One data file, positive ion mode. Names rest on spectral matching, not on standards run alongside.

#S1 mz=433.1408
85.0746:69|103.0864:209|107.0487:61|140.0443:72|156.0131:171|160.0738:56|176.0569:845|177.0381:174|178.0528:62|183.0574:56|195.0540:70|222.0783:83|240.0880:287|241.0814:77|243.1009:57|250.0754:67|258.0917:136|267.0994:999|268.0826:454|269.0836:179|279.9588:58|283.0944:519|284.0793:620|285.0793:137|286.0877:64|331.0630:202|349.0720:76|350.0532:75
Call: No annotation. RT 2.6 min.

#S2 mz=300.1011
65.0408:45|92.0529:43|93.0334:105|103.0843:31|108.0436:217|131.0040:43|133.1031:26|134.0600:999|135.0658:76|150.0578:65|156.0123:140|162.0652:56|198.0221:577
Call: Peaks explained: 198.0221 C8H8NO3S+, 134.0600 C8H8NO+, 108.0436 C6H6NO+. C12H18N3O4S+; most likely C12H17N3O4S as [M+H]+. No structure assigned. Class: Benzene and substituted derivatives. RT 2.1 min.

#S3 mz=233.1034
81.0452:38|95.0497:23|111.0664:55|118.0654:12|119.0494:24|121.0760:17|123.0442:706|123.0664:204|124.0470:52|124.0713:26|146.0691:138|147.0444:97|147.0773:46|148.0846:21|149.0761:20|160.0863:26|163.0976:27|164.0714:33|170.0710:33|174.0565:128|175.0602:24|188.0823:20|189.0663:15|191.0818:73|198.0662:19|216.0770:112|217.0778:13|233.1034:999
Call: Peaks explained: 216.0770 C11H10N3O2+, 147.0444 C9H7O2+, 123.0664 C5H7N4+. Composition C11H13N4O2+; not identified further. Class: Phenols. RT 0.4 min.

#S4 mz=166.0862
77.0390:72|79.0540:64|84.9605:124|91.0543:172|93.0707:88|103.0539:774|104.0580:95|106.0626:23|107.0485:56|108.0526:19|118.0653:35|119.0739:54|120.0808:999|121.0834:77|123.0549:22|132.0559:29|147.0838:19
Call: Fragment formulas: 120.0808 C8H10N+, 103.0539 C8H7+. C9H11NO2, seen as [M+H]+. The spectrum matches Phenylalanine, NC(Cc1ccccc1)C(=O)O (MSI level 2). RT 0.6 min.

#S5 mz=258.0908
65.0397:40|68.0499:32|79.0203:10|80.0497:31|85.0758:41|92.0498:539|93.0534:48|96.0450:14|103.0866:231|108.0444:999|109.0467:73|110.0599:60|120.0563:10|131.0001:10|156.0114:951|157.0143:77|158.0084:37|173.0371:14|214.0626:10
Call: Main product ions: 156.0114 C6H6NO2S+, 108.0444 C6H6NO+. C10H16N3O3S+; most likely C10H15N3O3S as [M+H]+. No structure assigned. Class: Benzene and substituted derivatives. RT 0.7 min.

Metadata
Source: Ceratotherium simum simum
MS platform: maXis
Study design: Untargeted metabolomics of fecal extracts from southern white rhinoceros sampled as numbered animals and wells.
Material: feces
Method: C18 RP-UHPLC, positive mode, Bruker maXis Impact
Extract: methanol
Data set: SD Zoo - TheWilds - Maxis
